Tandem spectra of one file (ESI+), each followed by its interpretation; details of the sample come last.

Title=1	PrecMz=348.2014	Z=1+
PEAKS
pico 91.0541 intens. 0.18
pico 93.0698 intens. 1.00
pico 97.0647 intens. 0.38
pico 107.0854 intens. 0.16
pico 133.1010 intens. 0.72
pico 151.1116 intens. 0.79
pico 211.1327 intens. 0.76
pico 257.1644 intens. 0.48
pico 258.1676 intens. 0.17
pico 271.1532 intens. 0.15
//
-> Ion C16H30NO7+, likely [M+NH4]+ of C16H26O7; structure open. Estimated probability 0.98. Retention time: 4.1 min.
Peak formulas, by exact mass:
271.1532 C14H23O5+
211.1327 C12H19O3+
151.1116 C10H15O+
107.0854 C8H11+
97.0647 C6H9O+
93.0698 C7H9+
91.0541 C7H7+

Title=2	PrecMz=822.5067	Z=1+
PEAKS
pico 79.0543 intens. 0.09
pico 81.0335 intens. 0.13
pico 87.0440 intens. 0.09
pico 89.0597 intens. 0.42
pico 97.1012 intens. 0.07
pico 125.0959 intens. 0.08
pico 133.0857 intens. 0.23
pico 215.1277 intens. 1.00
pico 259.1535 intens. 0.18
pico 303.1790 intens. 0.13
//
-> Ion C37H76NO18+, likely [M+NH4]+ of C37H72O18; structure open. Estimated probability 0.91. Retention time: 4.3 min.
Structure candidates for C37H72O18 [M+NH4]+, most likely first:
17% O=C(O)CCCCCCCC(=O)OCCOCCOCCOCCOCCOCCOCCOCCOCCOCCOCCOCCOCCOCCO (in silico)
83% something else
Peak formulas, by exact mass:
303.1790 C15H27O6+
259.1535 C13H23O5+
215.1277 C11H19O4+
125.0959 C8H13O+
97.1012 C7H13+
89.0597 C4H9O2+
87.0440 C4H7O2+
81.0335 C5H5O+
79.0543 C6H7+

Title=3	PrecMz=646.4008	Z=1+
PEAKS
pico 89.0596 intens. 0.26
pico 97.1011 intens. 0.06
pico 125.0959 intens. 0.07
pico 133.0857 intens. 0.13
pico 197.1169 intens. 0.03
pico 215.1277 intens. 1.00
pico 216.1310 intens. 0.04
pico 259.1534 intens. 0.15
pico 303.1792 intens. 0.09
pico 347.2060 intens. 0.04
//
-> Ion C29H60NO14+, likely [M+NH4]+ of C29H56O14; structure open. Estimated probability 0.99. Retention time: 4.1 min.
Structure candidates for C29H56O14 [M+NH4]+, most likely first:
16% O=C(O)CCCCCCCC(=O)OCCOCCOCCOCCOCCOCCOCCOCCOCCOCCO (in silico)
84% something else
Peak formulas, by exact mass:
303.1792 C15H27O6+
259.1534 C13H23O5+
215.1277 C11H19O4+
125.0959 C8H13O+
97.1011 C7H13+
89.0596 C4H9O2+

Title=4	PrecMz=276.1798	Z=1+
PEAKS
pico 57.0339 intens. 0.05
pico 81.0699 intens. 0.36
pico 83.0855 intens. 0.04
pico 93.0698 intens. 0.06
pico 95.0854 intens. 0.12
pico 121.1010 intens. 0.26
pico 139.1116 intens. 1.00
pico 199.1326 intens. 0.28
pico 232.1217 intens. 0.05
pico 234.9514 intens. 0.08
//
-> Ion C13H26NO5+, likely [M+NH4]+ of C13H22O5; structure open. Estimated probability 0.97. Retention time: 4.2 min.
Structure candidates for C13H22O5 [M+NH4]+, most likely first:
7% (6-acetyloxy-3,4,5-trimethyloxan-2-yl)methyl acetate, CC(=O)OCC1OC(OC(C)=O)C(C)C(C)C1C
3% (5-acetyloxy-3,4,6-trimethyloxan-2-yl)methyl acetate, CC(=O)OCC1OC(C)C(OC(C)=O)C(C)C1C
90% something else
Peak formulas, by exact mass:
199.1326 C11H19O3+
139.1116 C9H15O+
121.1010 C9H13+
95.0854 C7H11+
93.0698 C7H9+
83.0855 C6H11+
81.0699 C6H9+
57.0339 C3H5O+

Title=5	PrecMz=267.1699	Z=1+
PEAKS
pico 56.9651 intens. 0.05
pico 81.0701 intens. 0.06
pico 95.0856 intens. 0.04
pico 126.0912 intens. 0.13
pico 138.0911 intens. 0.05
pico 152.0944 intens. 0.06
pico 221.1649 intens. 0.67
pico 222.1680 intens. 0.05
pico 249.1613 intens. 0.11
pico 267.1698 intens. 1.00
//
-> Ion C14H23N2O3+, likely [M+H]+ of C14H22N2O3; structure open. Estimated probability 0.84. Retention time: 4.2 min.
Peak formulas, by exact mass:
267.1698 C14H23N2O3+ (precursor)
221.1649 C13H21N2O+
138.0911 C8H12NO+
126.0912 C7H12NO+
95.0856 C7H11+
81.0701 C6H9+

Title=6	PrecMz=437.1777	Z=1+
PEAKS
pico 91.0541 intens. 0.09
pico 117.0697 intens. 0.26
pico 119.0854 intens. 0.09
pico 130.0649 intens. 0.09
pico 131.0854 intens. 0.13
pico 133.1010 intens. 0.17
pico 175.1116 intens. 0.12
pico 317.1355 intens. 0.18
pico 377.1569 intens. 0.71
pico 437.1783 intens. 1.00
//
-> Ion C20H30NaO9+, likely [M+Na]+ of C20H30O9; structure open. Estimated probability 0.98. Retention time: 4.4 min.
Peak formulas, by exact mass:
437.1783 C20H30NaO9+ (precursor)
377.1569 C18H26NaO7+
317.1355 C16H22NaO5+
175.1116 C12H15O+
131.0854 C10H11+
119.0854 C9H11+
117.0697 C9H9+
91.0541 C7H7+

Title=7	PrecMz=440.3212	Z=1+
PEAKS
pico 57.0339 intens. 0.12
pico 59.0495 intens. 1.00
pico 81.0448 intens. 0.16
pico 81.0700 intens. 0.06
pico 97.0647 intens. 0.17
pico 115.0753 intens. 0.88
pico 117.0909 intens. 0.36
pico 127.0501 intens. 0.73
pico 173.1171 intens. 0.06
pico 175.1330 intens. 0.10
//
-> Ion C21H46NO8+, likely [M+NH4]+ of C21H42O8; structure open. Likely class: Organooxygen compounds. Estimated probability 0.95. Retention time: 4.3 min.
Structure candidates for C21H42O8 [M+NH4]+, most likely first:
10% CC(O)COC(C)COC(C)COC(C)COC(C)COC(C)COCC1CO1 (in silico)
3% CC(=O)COC(C)COC(C)COC(C)COC(C)COC(C)COC(C)CO (in silico)
87% something else
Peak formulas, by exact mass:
175.1330 C9H19O3+
173.1171 C9H17O3+
117.0909 C6H13O2+
115.0753 C6H11O2+
97.0647 C6H9O+
81.0700 C6H9+
59.0495 C3H7O+
57.0339 C3H5O+

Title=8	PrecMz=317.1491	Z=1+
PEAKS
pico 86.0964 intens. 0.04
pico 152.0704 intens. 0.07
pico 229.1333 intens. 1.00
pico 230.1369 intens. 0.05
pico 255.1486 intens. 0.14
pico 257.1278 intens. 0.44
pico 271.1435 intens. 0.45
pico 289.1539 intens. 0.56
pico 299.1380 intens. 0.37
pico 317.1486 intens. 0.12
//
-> Ion C17H21N2O4+, likely [M+H]+ of C17H20N2O4; structure open. Estimated probability 0.85. Retention time: 4.2 min.
Structure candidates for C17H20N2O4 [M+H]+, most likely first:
11% CCC1=C(C)C(=O)NC1=Cc1[nH]c(C=O)c(CCC(=O)O)c1C (in silico)
5% CCC1=C(C)C(=Cc2[nH]c(C=O)c(CCC(=O)O)c2C)NC1=O (in silico)
84% something else
Peak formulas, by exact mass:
317.1486 C17H21N2O4+ (precursor)
299.1380 C17H19N2O3+
289.1539 C16H21N2O3+
271.1435 C16H19N2O2+
257.1278 C15H17N2O2+
255.1486 C16H19N2O+
229.1333 C14H17N2O+
152.0704 C8H10NO2+
86.0964 C5H12N+

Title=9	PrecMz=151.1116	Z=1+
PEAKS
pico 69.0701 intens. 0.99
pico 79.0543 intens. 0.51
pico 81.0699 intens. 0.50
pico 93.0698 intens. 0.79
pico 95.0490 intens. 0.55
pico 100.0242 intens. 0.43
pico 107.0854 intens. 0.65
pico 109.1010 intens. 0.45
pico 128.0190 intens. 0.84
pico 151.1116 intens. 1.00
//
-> Composition C10H15O+; not identified further. Estimated probability 1.00. Retention time: 4.4 min.
Peak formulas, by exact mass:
151.1116 C10H15O+ (precursor)
109.1010 C8H13+
107.0854 C8H11+
95.0490 C6H7O+
93.0698 C7H9+
81.0699 C6H9+
79.0543 C6H7+
69.0701 C5H9+

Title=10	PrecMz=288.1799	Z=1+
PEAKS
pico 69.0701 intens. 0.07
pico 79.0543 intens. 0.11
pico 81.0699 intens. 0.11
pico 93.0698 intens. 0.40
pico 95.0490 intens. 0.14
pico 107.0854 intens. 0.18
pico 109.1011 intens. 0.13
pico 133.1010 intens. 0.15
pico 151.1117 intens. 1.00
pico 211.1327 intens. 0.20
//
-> Ion C14H26NO5+, likely [M+NH4]+ of C14H22O5; structure open. Estimated probability 0.95. Retention time: 4.4 min.
Peak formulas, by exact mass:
211.1327 C12H19O3+
151.1117 C10H15O+
109.1011 C8H13+
107.0854 C8H11+
95.0490 C6H7O+
93.0698 C7H9+
81.0699 C6H9+
79.0543 C6H7+
69.0701 C5H9+

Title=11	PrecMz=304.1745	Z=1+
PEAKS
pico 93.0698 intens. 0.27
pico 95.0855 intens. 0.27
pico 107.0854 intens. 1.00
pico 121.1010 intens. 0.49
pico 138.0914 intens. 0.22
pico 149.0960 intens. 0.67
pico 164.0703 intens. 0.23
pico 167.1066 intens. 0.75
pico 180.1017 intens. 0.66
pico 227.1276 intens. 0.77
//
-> Composition C14H26NO6+; not identified further. Estimated probability 0.98. Retention time: 4.1 min.
Peak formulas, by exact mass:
227.1276 C12H19O4+
167.1066 C10H15O2+
164.0703 C9H10NO2+
149.0960 C10H13O+
121.1010 C9H13+
107.0854 C8H11+
95.0855 C7H11+
93.0698 C7H9+

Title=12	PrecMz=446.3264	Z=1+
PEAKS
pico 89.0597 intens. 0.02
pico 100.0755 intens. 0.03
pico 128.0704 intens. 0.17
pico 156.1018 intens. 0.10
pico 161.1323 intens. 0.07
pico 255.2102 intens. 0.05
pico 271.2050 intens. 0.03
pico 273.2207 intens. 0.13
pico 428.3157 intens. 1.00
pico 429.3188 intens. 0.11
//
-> Composition C27H44NO4+; not identified further. Likely class: Steroids and steroid derivatives. Estimated probability 1.00. Retention time: 4.3 min.
Peak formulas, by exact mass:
428.3157 C27H42NO3+
273.2207 C19H29O+
255.2102 C19H27+
161.1323 C12H17+
156.1018 C8H14NO2+
128.0704 C6H10NO2+

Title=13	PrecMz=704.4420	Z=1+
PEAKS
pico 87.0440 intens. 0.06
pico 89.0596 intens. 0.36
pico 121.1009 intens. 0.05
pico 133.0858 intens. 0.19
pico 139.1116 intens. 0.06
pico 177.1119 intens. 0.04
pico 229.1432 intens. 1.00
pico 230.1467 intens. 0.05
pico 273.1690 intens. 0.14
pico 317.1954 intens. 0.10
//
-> Ion C32H66NO15+, likely [M+NH4]+ of C32H62O15; structure open. Estimated probability 0.93. Retention time: 4.4 min.
Structure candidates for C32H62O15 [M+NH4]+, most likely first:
12% O=C(O)CCCCCCCCC(=O)OCCOCCOCCOCCOCCOCCOCCOCCOCCOCCOCCO (in silico)
4% O=C(CCCCCCCCC(=O)OCCOCCOCCOCCOCCOCCO)OCCOCCOCCOCCOCCO (in silico)
84% something else
Peak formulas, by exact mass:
317.1954 C16H29O6+
273.1690 C14H25O5+
229.1432 C12H21O4+
139.1116 C9H15O+
121.1009 C9H13+
89.0596 C4H9O2+
87.0440 C4H7O2+

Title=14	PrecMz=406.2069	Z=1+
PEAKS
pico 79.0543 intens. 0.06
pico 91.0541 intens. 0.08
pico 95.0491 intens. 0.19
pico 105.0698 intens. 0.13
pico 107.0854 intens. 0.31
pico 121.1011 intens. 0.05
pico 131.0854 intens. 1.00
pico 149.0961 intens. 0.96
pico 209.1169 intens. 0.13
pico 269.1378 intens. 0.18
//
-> Ion C18H32NO9+, likely [M+NH4]+ of C18H28O9; structure open. Estimated probability 0.96. Retention time: 4.1 min.
Structure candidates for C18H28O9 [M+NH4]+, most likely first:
11% CC(=O)OCC(OC(C)=O)C1(C)CCC(C(C)(COC(C)=O)OC(C)=O)O1
89% something else
Peak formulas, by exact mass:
269.1378 C14H21O5+
209.1169 C12H17O3+
149.0961 C10H13O+
131.0854 C10H11+
121.1011 C9H13+
107.0854 C8H11+
105.0698 C8H9+
95.0491 C6H7O+
91.0541 C7H7+
79.0543 C6H7+

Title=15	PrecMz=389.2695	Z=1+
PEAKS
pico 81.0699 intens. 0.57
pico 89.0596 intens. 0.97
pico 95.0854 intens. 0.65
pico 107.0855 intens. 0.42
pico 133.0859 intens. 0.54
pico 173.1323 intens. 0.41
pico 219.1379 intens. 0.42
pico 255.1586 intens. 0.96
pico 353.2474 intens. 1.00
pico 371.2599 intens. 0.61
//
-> Composition C24H37O4+; not identified further. Estimated probability 0.99. Retention time: 4.2 min.
Peak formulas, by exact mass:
371.2599 C24H35O3+
353.2474 C24H33O2+
255.1586 C14H23O4+
219.1379 C14H19O2+
173.1323 C13H17+
107.0855 C8H11+
95.0854 C7H11+
81.0699 C6H9+

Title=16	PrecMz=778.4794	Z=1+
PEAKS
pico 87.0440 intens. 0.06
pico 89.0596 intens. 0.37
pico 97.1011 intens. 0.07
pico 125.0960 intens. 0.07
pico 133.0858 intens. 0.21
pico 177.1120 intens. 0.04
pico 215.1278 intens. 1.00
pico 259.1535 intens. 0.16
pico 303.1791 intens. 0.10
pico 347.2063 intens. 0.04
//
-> Ion C35H72NO17+, likely [M+NH4]+ of C35H68O17; structure open. Estimated probability 0.98. Retention time: 4.3 min.
Structure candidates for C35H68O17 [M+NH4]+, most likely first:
22% O=C(O)CCCCCCCC(=O)OCCOCCOCCOCCOCCOCCOCCOCCOCCOCCOCCOCCOCCO (in silico)
78% something else
Peak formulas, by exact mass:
303.1791 C15H27O6+
259.1535 C13H23O5+
215.1278 C11H19O4+
125.0960 C8H13O+
97.1011 C7H13+
89.0596 C4H9O2+
87.0440 C4H7O2+

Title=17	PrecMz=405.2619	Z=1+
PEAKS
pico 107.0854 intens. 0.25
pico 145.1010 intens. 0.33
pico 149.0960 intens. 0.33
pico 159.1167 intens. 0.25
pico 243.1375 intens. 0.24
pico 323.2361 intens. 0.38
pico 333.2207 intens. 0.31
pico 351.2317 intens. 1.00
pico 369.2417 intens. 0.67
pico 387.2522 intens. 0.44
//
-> Ion C24H37O5+, likely [M+H]+ of C24H36O5; structure open. Estimated probability 0.81. Retention time: 4.3 min.
Structure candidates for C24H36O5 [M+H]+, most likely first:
15% 12alpha-hydroxy-3,7-diketocholanic acid, CC(CCC(=O)O)C1CCC2C3C(=O)CC4CC(=O)CCC4(C)C3CC(O)C12C
9% 3alpha,12alpha-Dihydroxy-6-oxo-5beta-chol-7-en-24-oic Acid, CC(CCC(=O)O)C1CCC2C3=CC(=O)C4CC(O)CCC4(C)C3CC(O)C21C
4% 6,7-diketolithocholic acid, CC(CCC(=O)O)C1CCC2C3C(=O)C(=O)C4CC(O)CCC4(C)C3CCC12C
4% 3alpha-Hydroxy-1,7-dioxo-5beta-cholan-24-oic Acid, CC(CCC(=O)O)C1CCC2C3C(=O)CC4CC(O)CC(=O)C4(C)C3CCC12C
3% 2beta,3beta-Dihydroxy-6-oxo-5alpha-chol-7-en-24-oic acid, CC(CCC(=O)O)C1CCC2C3=CC(=O)C4CC(O)C(O)CC4(C)C3CCC21C
65% something else
Peak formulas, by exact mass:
387.2522 C24H35O4+
369.2417 C24H33O3+
351.2317 C24H31O2+
333.2207 C24H29O+
323.2361 C23H31O+
243.1375 C16H19O2+
159.1167 C12H15+
149.0960 C10H13O+
145.1010 C11H13+
107.0854 C8H11+

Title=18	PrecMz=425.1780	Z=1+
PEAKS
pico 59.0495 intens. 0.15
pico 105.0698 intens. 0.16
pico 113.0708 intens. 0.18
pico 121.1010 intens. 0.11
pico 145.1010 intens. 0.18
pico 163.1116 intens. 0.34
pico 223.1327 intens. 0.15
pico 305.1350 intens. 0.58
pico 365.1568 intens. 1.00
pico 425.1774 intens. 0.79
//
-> Ion C19H30NaO9+, likely [M+Na]+ of C19H30O9; structure open. Estimated probability 0.97. Retention time: 4.3 min.
Structure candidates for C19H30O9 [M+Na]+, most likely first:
7% CCC(OC(C)=O)C(C)C1OC(OC(C)=O)(C(=O)OC)CC(OC(C)=O)C1C
5% CC(=O)OCC(OC(C)=O)C(OC(C)=O)C1OC(C)(C)CC(OC(C)=O)C1C
4% CCC(OC(C)=O)C(OC(C)=O)C1OC(C)(C(=O)OC)CC(OC(C)=O)C1C
4% CCC(OC(C)=O)C(OC(C)=O)C1OC(OC(C)=O)(C(=O)OC)CC(C)C1C
80% something else
Peak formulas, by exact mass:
425.1774 C19H30NaO9+ (precursor)
365.1568 C17H26NaO7+
305.1350 C15H22NaO5+
223.1327 C13H19O3+
163.1116 C11H15O+
145.1010 C11H13+
121.1010 C9H13+
105.0698 C8H9+
59.0495 C3H7O+

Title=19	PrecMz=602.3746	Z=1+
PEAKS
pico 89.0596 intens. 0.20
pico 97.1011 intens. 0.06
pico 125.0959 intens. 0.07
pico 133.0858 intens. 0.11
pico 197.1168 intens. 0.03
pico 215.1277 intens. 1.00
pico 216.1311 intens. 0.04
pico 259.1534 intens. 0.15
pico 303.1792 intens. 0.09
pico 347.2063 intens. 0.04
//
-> Ion C27H56NO13+, likely [M+NH4]+ of C27H52O13; structure open. Estimated probability 0.98. Retention time: 4.1 min.
Structure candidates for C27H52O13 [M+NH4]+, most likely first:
15% O=C(O)CCCCCCCC(=O)OCCOCCOCCOCCOCCOCCOCCOCCOCCO (in silico)
7% O=C(CCCCCCCC(=O)OCCOCCOCCOCCOCCO)OCCOCCOCCOCCO (in silico)
78% something else
Peak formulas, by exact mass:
303.1792 C15H27O6+
259.1534 C13H23O5+
215.1277 C11H19O4+
125.0959 C8H13O+
97.1011 C7H13+
89.0596 C4H9O2+

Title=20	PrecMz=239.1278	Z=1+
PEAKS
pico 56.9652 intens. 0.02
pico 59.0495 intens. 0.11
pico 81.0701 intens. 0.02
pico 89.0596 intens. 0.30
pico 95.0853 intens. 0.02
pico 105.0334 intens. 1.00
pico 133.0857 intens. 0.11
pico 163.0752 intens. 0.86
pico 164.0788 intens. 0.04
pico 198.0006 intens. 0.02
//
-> Ion C13H19O4+, likely [M+H]+ of C13H18O4; structure open. Likely class: Benzene and substituted derivatives. Estimated probability 0.97. Retention time: 4.2 min.
Peak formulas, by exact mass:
163.0752 C10H11O2+
105.0334 C7H5O+
89.0596 C4H9O2+
59.0495 C3H7O+

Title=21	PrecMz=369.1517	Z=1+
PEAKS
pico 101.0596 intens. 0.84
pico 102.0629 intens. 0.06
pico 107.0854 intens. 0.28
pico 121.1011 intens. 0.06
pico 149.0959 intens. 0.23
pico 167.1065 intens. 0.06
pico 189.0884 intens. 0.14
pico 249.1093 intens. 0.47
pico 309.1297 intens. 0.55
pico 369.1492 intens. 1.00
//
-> Ion C16H26NaO8+, likely [M+Na]+ of C16H26O8; structure open. Estimated probability 0.96. Retention time: 4.2 min.
Peak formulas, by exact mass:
369.1492 C16H26NaO8+ (precursor)
309.1297 C14H22NaO6+
249.1093 C12H18NaO4+
189.0884 C10H14NaO2+
167.1065 C10H15O2+
149.0959 C10H13O+
121.1011 C9H13+
107.0854 C8H11+
101.0596 C5H9O2+

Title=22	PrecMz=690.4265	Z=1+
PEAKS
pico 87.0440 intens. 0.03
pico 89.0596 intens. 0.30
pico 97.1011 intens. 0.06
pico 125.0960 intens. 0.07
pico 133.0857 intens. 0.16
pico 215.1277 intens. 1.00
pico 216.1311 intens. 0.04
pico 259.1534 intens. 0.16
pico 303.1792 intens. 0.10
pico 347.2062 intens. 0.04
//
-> Ion C31H64NO15+, likely [M+NH4]+ of C31H60O15; structure open. Estimated probability 0.98. Retention time: 4.2 min.
Structure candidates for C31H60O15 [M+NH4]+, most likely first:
20% O=C(O)CCCCCCCC(=O)OCCOCCOCCOCCOCCOCCOCCOCCOCCOCCOCCO (in silico)
80% something else
Peak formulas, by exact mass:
347.2062 C17H31O7+
303.1792 C15H27O6+
259.1534 C13H23O5+
215.1277 C11H19O4+
125.0960 C8H13O+
97.1011 C7H13+
89.0596 C4H9O2+

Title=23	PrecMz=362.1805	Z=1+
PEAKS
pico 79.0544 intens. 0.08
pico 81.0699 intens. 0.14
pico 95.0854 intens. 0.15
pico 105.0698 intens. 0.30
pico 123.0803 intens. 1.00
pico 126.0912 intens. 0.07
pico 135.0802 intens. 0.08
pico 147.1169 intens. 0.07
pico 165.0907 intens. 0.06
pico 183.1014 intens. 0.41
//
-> Ion C16H28NO8+, likely [M+NH4]+ of C16H24O8; structure open. Estimated probability 0.97. Retention time: 4.3 min.
Peak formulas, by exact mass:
183.1014 C10H15O3+
165.0907 C10H13O2+
147.1169 C11H15+
135.0802 C9H11O+
123.0803 C8H11O+
105.0698 C8H9+
95.0854 C7H11+
81.0699 C6H9+
79.0544 C6H7+

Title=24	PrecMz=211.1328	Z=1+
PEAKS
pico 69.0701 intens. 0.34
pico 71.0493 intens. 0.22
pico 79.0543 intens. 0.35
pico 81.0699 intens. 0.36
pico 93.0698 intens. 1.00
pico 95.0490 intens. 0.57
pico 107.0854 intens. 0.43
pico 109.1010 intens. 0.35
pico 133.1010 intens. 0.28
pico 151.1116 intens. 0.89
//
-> Composition C12H19O3+; not identified further. Estimated probability 1.00. Retention time: 4.4 min.
Peak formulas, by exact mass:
151.1116 C10H15O+
109.1010 C8H13+
107.0854 C8H11+
95.0490 C6H7O+
93.0698 C7H9+
81.0699 C6H9+
79.0543 C6H7+
71.0493 C4H7O+
69.0701 C5H9+

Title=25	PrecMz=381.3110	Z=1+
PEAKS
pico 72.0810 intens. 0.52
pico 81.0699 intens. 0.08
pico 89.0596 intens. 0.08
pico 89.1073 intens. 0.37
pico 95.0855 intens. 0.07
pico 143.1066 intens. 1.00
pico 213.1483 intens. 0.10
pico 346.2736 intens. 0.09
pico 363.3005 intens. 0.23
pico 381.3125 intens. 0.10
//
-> Ion C22H41N2O3+, likely [M+H]+ of C22H40N2O3; structure open. Estimated probability 0.75. Retention time: 4.4 min.
Structure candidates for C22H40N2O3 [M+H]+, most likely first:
11% CCCCCC(O)C=CC1CCC(=O)C1CCCCC(=O)NCCCCN (in silico)
89% something else
Peak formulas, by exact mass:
381.3125 C22H41N2O3+ (precursor)
363.3005 C22H39N2O2+
346.2736 C22H36NO2+
213.1483 C12H21O3+
143.1066 C8H15O2+
95.0855 C7H11+
89.1073 C4H13N2+
81.0699 C6H9+
72.0810 C4H10N+

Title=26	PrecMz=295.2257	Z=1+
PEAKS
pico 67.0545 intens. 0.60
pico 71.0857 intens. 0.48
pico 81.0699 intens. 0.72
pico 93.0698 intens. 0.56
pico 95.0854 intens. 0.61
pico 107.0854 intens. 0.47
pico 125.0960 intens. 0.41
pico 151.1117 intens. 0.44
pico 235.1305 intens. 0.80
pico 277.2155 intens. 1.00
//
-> Composition C18H31O3+; not identified further. Estimated probability 1.00. Retention time: 4.4 min.
Peak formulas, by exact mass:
277.2155 C18H29O2+
151.1117 C10H15O+
125.0960 C8H13O+
107.0854 C8H11+
95.0854 C7H11+
93.0698 C7H9+
81.0699 C6H9+
71.0857 C5H11+
67.0545 C5H7+

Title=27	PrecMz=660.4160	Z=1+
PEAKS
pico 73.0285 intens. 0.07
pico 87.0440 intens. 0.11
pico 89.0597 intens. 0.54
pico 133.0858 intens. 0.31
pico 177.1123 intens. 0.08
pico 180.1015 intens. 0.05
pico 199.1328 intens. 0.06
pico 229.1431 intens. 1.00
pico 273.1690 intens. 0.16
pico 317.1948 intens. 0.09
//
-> Ion C30H62NO14+, likely [M+NH4]+ of C30H58O14; structure open. Estimated probability 0.96. Retention time: 4.4 min.
Structure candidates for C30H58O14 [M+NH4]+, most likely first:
11% O=C(CCCCCCCCC(=O)OCCOCCOCCOCCOCCO)OCCOCCOCCOCCOCCO (in silico)
5% O=C(O)CCCCCCCCC(=O)OCCOCCOCCOCCOCCOCCOCCOCCOCCOCCO (in silico)
84% something else
Peak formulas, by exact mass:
317.1948 C16H29O6+
273.1690 C14H25O5+
229.1431 C12H21O4+
199.1328 C11H19O3+
180.1015 C10H14NO2+
177.1123 C8H17O4+
89.0597 C4H9O2+
87.0440 C4H7O2+
73.0285 C3H5O2+

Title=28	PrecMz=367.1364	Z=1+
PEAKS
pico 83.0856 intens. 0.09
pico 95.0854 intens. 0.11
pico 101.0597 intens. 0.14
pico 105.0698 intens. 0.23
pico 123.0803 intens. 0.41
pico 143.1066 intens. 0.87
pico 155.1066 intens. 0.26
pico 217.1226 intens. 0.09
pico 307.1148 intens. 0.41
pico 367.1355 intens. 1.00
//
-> Ion C16H24NaO8+, likely [M+Na]+ of C16H24O8; structure open. Estimated probability 0.95. Retention time: 4.3 min.
Structure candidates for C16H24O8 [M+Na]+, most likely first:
25% CC(=O)OC1C(C)C(C)C(OC(C)=O)C(OC(C)=O)C1OC(C)=O
6% [(2R,3S)-2,3,5-triacetyloxyoct-7-enyl] acetate, C=CCC(CC(OC(C)=O)C(COC(C)=O)OC(C)=O)OC(C)=O
5% (2,3,4-triacetyloxy-5-methylcyclohexyl)methyl acetate, CC(=O)OCC1CC(C)C(OC(C)=O)C(OC(C)=O)C1OC(C)=O
4% [(1R,2S,5R,6S)-2,5,6-triacetyloxycyclooctyl] acetate, CC(=O)OC1CCC(OC(C)=O)C(OC(C)=O)CCC1OC(C)=O
60% something else
Peak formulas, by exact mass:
367.1355 C16H24NaO8+ (precursor)
307.1148 C14H20NaO6+
217.1226 C14H17O2+
155.1066 C9H15O2+
143.1066 C8H15O2+
123.0803 C8H11O+
105.0698 C8H9+
101.0597 C5H9O2+
95.0854 C7H11+
83.0856 C6H11+

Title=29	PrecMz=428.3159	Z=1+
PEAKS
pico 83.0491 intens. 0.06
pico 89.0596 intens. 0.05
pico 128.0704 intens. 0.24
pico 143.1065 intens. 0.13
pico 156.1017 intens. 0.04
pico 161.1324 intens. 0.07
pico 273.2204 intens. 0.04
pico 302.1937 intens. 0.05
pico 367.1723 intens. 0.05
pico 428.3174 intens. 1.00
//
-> Composition C27H42NO3+; not identified further. Estimated probability 1.00. Retention time: 4.3 min.
Peak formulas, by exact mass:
428.3174 C27H42NO3+ (precursor)
273.2204 C19H29O+
161.1324 C12H17+
156.1017 C8H14NO2+
143.1065 C8H15O2+
128.0704 C6H10NO2+
83.0491 C5H7O+

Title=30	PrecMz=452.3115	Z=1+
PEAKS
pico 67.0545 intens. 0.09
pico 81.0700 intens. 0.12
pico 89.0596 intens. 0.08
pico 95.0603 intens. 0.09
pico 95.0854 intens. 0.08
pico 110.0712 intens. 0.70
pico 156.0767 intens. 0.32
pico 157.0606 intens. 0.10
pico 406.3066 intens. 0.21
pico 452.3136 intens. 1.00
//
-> Ion C24H42N3O5+, likely [M+H]+ of C24H41N3O5; structure open. Estimated probability 0.78. Retention time: 4.4 min.
Structure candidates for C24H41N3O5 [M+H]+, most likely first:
11% O=C(O)CCCCCCCCCCCCCCCCC(=O)NC(Cc1cnc[nH]1)C(=O)O (in silico)
89% something else
Peak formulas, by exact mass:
452.3136 C24H42N3O5+ (precursor)
406.3066 C23H40N3O3+
157.0606 C6H9N2O3+
156.0767 C6H10N3O2+
110.0712 C5H8N3+
95.0854 C7H11+
95.0603 C5H7N2+
81.0700 C6H9+
67.0545 C5H7+

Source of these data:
Source: Homo sapiens
Instrument: Q Exactive
Study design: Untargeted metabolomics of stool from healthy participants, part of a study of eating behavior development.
Sample: extract: ethanol-water (9:1); material: stool; clinical group: healthy; method: C18 RP-UHPLC, Q Exactive, positive mode
Title: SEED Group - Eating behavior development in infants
Keywords: Metabolomics
